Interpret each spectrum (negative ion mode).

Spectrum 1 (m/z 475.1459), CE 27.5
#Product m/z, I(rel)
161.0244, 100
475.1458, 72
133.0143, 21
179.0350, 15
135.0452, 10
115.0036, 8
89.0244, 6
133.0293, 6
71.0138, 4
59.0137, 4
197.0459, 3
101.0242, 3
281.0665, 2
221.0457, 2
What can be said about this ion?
Composition C20H27O13-; not identified further. Confidence 1.00.

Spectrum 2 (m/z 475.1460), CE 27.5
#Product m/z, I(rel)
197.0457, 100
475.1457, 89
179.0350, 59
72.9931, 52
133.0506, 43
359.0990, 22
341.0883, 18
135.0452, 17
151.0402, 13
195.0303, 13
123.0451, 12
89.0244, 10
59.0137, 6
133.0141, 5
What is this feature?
Assigned ions: 197.0457 C9H9O5-, 179.0350 C9H7O4-, 72.9931 C2HO3-. Composition C20H27O13-; not identified further. Confidence 0.99.

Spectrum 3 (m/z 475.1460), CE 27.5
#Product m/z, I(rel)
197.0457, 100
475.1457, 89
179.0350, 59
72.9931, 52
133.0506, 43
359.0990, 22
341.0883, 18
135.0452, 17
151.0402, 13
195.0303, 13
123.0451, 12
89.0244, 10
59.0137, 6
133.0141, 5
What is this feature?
Main product ions: 197.0457 C9H9O5-, 179.0350 C9H7O4-, 72.9931 C2HO3-. Composition C20H27O13-; not identified further. Confidence 0.99.

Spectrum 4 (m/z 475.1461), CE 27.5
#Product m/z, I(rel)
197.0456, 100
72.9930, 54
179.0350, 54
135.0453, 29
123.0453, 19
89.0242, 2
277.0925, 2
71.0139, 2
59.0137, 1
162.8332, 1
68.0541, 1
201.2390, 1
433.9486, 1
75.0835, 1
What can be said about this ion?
Fragments: 197.0456 C9H9O5-, 72.9930 C2HO3-. Composition C20H27O13-; not identified further. Confidence 0.99.

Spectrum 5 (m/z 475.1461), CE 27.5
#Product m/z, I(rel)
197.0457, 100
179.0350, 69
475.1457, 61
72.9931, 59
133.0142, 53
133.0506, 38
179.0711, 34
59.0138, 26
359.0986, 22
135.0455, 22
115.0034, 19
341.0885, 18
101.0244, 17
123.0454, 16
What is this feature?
Fragment formulas: 197.0457 C9H9O5-, 179.0350 C9H7O4-. Composition C20H27O13-; not identified further. Confidence 0.99.

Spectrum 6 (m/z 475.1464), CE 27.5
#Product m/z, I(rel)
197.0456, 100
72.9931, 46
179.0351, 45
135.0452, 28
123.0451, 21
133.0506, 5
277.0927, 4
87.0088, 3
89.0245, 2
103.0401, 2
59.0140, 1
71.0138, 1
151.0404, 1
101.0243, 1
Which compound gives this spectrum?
Assigned ions: 197.0456 C9H9O5-, 179.0351 C9H7O4-, 135.0452 C8H7O2-, 133.0506 C5H9O4-, 123.0451 C7H7O2-, 72.9931 C2HO3-. Ion C20H27O13-, likely [M-H]- of C20H28O13; structure open. Confidence 0.99.

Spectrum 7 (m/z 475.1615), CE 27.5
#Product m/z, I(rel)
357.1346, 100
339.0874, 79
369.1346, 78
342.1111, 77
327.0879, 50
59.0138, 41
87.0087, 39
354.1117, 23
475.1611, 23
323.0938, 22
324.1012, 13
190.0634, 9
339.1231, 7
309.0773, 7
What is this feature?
Fragment formulas: 369.1346 C21H21O6-, 357.1346 C20H21O6-, 339.0874 C19H15O6-, 327.0879 C18H15O6-. Ion C24H27O10-, likely [M+HCOO]- of C23H26O8; structure open. Confidence 0.83.
Candidates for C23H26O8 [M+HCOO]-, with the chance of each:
- COc1cc(C2Oc3c(OC)cc(C=CCO)cc3C2COC(C)=O)cc(OC)c1O (in silico) 0.12
- not listed 0.88

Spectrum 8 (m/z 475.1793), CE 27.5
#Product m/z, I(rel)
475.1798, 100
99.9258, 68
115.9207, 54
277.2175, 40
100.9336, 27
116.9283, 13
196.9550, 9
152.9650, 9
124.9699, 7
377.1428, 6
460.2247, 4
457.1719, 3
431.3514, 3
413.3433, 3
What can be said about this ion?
Not annotated.

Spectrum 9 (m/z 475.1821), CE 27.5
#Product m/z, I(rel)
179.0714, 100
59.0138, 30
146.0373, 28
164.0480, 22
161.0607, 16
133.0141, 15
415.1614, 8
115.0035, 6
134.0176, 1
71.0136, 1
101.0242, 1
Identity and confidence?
Peaks explained: 179.0714 C10H11O3-, 59.0138 C2H3O2-. Composition C21H31O12-; not identified further. Confidence 0.98.

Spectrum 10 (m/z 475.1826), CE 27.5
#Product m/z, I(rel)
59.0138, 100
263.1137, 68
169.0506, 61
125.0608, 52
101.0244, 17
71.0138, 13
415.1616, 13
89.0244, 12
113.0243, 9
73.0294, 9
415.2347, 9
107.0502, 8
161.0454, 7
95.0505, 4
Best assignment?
Assigned ions: 263.1137 C11H19O7-, 169.0506 C8H9O4-, 125.0608 C7H9O2-, 101.0244 C4H5O3-, 71.0138 C3H3O2-, 59.0138 C2H3O2-. Composition C21H31O12-; not identified further. Confidence 0.99.

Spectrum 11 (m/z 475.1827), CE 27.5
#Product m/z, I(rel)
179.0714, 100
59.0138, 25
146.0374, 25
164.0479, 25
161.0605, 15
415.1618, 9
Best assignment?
Fragment formulas: 415.1618 C19H27O10-, 179.0714 C10H11O3-, 161.0605 C10H9O2-, 59.0138 C2H3O2-. Composition C21H31O12-; not identified further. Confidence 0.98.
Candidates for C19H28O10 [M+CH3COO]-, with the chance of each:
- COc1cc(C=CCO)ccc1OC(CO)COC1OC(CO)C(O)C(O)C1O 0.24
- COc1cc(C=CCOC(CO)COC2OC(CO)C(O)C(O)C2O)ccc1O 0.04
- not listed 0.72

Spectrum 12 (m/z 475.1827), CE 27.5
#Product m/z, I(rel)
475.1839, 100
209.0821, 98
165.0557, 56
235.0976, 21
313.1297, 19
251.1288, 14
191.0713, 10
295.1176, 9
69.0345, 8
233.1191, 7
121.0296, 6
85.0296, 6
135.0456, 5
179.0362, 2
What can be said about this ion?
Assigned ions: 235.0976 C13H15O4-, 209.0821 C11H13O4-, 165.0557 C9H9O3-. Ion C21H31O12-, likely [M-H]- of C21H32O12; structure open. Confidence 0.98.

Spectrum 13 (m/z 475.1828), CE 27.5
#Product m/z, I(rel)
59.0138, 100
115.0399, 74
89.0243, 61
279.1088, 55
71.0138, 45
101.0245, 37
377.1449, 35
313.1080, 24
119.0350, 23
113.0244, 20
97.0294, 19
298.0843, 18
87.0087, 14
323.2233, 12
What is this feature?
Peaks explained: 115.0399 C5H7O3-, 59.0138 C2H3O2-. Ion C21H31O12-, likely [M-H]- of C21H32O12; structure open. Confidence 0.91.

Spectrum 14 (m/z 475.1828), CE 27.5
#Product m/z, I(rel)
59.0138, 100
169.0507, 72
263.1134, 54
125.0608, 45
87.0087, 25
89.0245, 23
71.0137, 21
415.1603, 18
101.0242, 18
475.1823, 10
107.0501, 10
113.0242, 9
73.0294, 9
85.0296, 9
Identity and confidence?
Composition C21H31O12-; not identified further. Confidence 0.99.

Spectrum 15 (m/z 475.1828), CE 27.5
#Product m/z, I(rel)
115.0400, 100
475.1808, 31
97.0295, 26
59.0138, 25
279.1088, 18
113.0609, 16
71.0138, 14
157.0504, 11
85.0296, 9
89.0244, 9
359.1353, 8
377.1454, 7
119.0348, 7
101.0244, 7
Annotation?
Fragments: 115.0400 C5H7O3-, 97.0295 C5H5O2-. Ion C21H31O12-, likely [M-H]- of C21H32O12; structure open. Confidence 0.93.

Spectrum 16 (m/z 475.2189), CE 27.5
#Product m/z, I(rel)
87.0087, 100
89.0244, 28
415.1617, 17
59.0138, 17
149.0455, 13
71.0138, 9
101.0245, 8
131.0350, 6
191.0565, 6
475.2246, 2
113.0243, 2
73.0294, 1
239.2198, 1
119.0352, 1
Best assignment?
Assigned ions: 415.1617 C19H27O10-, 149.0455 C5H9O5-, 89.0244 C3H5O3-, 87.0087 C3H3O3-, 71.0138 C3H3O2-, 59.0138 C2H3O2-. Composition C22H35O11-; not identified further. Confidence 0.99.

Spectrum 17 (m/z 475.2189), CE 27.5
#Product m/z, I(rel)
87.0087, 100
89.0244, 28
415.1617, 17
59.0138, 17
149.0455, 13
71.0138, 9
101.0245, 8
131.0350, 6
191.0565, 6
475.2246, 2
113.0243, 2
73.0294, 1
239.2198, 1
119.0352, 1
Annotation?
Peaks explained: 415.1617 C19H27O10-, 89.0244 C3H5O3-, 87.0087 C3H3O3-. Composition C22H35O11-; not identified further. Confidence 0.99.

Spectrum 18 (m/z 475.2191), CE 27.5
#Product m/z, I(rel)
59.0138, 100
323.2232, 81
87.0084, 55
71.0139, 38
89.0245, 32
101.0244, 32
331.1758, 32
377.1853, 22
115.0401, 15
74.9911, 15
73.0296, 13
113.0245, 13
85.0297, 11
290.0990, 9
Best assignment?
Peaks explained: 323.2232 C19H31O4-, 87.0084 C3H3O3-, 71.0139 C3H3O2-, 59.0138 C2H3O2-. Composition C22H35O11-; not identified further. Confidence 0.98.

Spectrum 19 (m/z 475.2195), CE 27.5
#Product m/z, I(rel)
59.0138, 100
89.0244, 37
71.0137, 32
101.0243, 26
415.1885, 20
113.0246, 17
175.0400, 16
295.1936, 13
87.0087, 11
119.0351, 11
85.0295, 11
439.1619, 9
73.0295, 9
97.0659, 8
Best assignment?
Peaks explained: 89.0244 C3H5O3-, 59.0138 C2H3O2-. Ion C22H35O11-, likely [M-H]- of C22H36O11; structure open. Confidence 0.92.

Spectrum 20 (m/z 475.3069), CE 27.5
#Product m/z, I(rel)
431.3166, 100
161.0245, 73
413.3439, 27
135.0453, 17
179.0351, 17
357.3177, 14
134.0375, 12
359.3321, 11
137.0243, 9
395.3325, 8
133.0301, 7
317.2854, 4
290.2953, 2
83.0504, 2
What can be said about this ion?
No confident match or formula.

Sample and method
Source given for the study: Coptis chinensis
Mass spectrometer: Q Exactive
Project: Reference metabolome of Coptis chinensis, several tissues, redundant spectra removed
